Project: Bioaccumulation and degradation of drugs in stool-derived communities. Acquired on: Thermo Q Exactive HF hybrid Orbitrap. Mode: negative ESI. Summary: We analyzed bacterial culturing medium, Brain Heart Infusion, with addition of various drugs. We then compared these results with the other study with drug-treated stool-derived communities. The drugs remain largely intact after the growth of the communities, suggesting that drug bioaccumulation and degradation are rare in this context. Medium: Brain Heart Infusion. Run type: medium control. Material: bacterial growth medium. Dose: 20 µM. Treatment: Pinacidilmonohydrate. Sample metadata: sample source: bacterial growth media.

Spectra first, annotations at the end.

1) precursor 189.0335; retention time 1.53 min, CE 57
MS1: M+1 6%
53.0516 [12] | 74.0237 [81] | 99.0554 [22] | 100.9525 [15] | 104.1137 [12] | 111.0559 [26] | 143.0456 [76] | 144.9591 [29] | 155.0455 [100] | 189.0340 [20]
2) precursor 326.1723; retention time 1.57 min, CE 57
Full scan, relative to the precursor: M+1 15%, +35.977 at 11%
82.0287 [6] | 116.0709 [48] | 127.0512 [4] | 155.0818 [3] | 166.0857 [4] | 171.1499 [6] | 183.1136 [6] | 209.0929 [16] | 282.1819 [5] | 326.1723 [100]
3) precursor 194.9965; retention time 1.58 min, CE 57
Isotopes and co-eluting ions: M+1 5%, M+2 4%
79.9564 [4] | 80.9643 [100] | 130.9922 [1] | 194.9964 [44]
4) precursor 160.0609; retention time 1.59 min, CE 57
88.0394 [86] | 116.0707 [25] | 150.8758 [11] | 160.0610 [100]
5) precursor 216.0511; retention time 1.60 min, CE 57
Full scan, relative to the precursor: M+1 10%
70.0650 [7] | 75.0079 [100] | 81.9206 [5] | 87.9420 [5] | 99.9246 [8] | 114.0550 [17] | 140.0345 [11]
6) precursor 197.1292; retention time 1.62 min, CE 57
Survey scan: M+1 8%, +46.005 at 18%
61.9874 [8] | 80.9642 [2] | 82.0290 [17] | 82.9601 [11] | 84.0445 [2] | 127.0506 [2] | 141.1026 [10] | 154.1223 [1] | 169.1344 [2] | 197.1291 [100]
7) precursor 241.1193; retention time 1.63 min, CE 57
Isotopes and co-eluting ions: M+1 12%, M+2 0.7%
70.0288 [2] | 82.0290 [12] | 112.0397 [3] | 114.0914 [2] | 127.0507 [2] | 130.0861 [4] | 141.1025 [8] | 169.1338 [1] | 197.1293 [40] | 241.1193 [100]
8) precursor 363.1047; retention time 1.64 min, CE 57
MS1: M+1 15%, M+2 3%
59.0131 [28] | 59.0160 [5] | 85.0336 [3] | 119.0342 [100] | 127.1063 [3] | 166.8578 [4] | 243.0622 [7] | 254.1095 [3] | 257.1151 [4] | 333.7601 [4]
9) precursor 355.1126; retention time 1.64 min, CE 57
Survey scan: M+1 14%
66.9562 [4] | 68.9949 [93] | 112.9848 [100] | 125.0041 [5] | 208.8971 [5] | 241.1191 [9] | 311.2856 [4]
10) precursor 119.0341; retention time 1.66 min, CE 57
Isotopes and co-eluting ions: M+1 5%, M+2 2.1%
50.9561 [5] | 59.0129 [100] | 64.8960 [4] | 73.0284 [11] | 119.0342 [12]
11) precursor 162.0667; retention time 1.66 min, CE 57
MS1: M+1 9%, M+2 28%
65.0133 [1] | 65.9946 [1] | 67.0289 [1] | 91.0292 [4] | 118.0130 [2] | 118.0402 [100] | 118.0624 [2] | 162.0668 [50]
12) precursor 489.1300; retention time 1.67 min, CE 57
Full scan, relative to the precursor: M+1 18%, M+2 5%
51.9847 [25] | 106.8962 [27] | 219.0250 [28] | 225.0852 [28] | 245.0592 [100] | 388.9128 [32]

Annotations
1 (189.0335): Ion C6H9N2O3S-, likely [M-H]- of C6H10N2O3S; structure open.
Annotated peaks: m/z 74.0237 C2H4NO2- loss of C4H5NOS | m/z 99.0554 C4H7N2O- loss of C2H2O2S | m/z 111.0559 C5H7N2O- loss of CH2O2S | m/z 143.0456 C5H7N2O3- loss of CH2S | m/z 155.0455 C6H7N2O3- loss of H2S | m/z 189.0340 precursor
Possible structures for C6H10N2O3S [M-H]- (probability): 2-[[(4R)-1,3-thiazolidine-4-carbonyl]amino]acetic acid, O=C(O)CNC(=O)C1CSCN1 (in silico), p=23% | not listed, p=77%
2 (326.1723): Composition C15H24N3O5-; not identified further.
Annotated peaks: m/z 82.0287 C4H4NO- | m/z 116.0709 C5H10NO2- | m/z 127.0512 C5H7N2O2- loss of C10H17NO3 | m/z 155.0818 C7H11N2O2- loss of C8H13NO3 | m/z 166.0857 C9H12NO2- loss of C6H12N2O3 | m/z 171.1499 C9H19N2O- loss of C6H5NO4 | m/z 183.1136 C9H15N2O2- loss of C6H9NO3 | m/z 209.0929 C10H13N2O3- loss of C5H11NO2 | m/z 282.1819 C14H24N3O3- loss of CO2 | m/z 326.1723 precursor
3 (194.9965): Ion C5H7O6S-, likely [M-H]- of C5H8O6S; structure open.
Annotated peaks: m/z 80.9643 HO3S- loss of C5H6O3 | m/z 194.9964 precursor
Possible structures for C5H8O6S [M-H]- (probability): O=C(O)C(=O)CCCS(=O)(=O)O (in silico), p=7% | 2-oxo-4-sulfopentanoic acid, CC(CC(=O)C(=O)O)S(=O)(=O)O, p=5% | COC(=O)C(=O)CCS(=O)(=O)O (in silico), p=3% | not listed, p=85%
4 (160.0609): Ion C6H10NO4-, likely [M-H]- of C6H11NO4; structure open. Likely class: Carboxylic acids and derivatives.
Annotated peaks: m/z 88.0394 C3H6NO2- loss of C3H4O2 | m/z 116.0707 C5H10NO2- loss of CO2 | m/z 160.0610 precursor
Possible structures for C6H11NO4 [M-H]- (probability): 3-(2-carboxyethylamino)propanoic acid, O=C(O)CCNCCC(=O)O, p=13% | Alanopine, CC(NC(C)C(=O)O)C(=O)O, p=3% | not listed, p=84%
5 (216.0511): Ion C8H10NO6-, likely [M-H]- of C8H11NO6; structure open. Likely class: Carboxylic acids and derivatives.
Annotated peaks: m/z 70.0650 C4H8N- loss of C4H2O6 | m/z 75.0079 C2H3O3- loss of C6H7NO3 | m/z 114.0550 C5H8NO2- loss of C3H2O4 | m/z 140.0345 C6H6NO3- loss of C2H4O3
Possible structures for C8H11NO6 [M-H]- (probability): O=C(O)COC(=O)N1CCCC1C(=O)O (in silico), p=15% | not listed, p=85%
6 (197.1292): Composition C10H17N2O2-; not identified further.
Annotated peaks: m/z 82.0290 C4H4NO- loss of C6H13NO | m/z 84.0445 C4H6NO- loss of C6H11NO | m/z 127.0506 C5H7N2O2- loss of C5H10 | m/z 141.1026 C7H13N2O- loss of C3H4O | m/z 154.1223 C9H16NO- loss of HNCO | m/z 169.1344 C9H17N2O- loss of CO | m/z 197.1291 precursor
7 (241.1193): Ion C11H17N2O4-, likely [M-H]- of C11H18N2O4; structure open. Likely class: Carboxylic acids and derivatives.
Annotated peaks: m/z 70.0288 C3H4NO- loss of C8H13NO3 | m/z 82.0290 C4H4NO- loss of C7H13NO3 | m/z 112.0397 C5H6NO2- loss of C6H11NO2 | m/z 127.0507 C5H7N2O2- loss of C6H10O2 | m/z 130.0861 C6H12NO2- loss of C5H5NO2 | m/z 141.1025 C7H13N2O- loss of C4H4O3 | m/z 197.1293 C10H17N2O2- loss of CO2 | m/z 241.1193 precursor
Possible structures for C11H18N2O4 [M-H]- (probability): Pyroglutamylleucine, CC(C)CC(NC(=O)C1CCC(=O)N1)C(=O)O, p=41% | PyroglutamylIsoleucine, CCC(C)C(NC(=O)C1CCC(=O)N1)C(=O)O, p=28% | 2-[(5-oxopyrrolidine-2-carbonyl)amino]hexanoic acid, CCCCC(NC(=O)C1CCC(=O)N1)C(=O)O, p=5% | not listed, p=26%
8 (363.1047): No confident match or formula.
9 (355.1126): Ion C13H18F3N2O6-, likely [M+CF3COO]- of C11H18N2O4; structure open. Likely class: Carboxylic acids and derivatives. Another ion of the same compound would help confirm this.
Annotated peaks: m/z 68.9949 CF3- | m/z 112.9848 C2F3O2-
10 (119.0341): Composition C4H7O4-; not identified further.
Annotated peaks: m/z 59.0129 C2H3O2- loss of C2H4O2 | m/z 73.0284 C3H5O2- loss of CH2O2 | m/z 119.0342 precursor
11 (162.0667): Ion formula probably C8H8N3O-.
Annotated peaks: m/z 118.0402 C6H4N3- loss of C2H4O | m/z 162.0668 precursor
12 (489.1300): No confident match or formula.
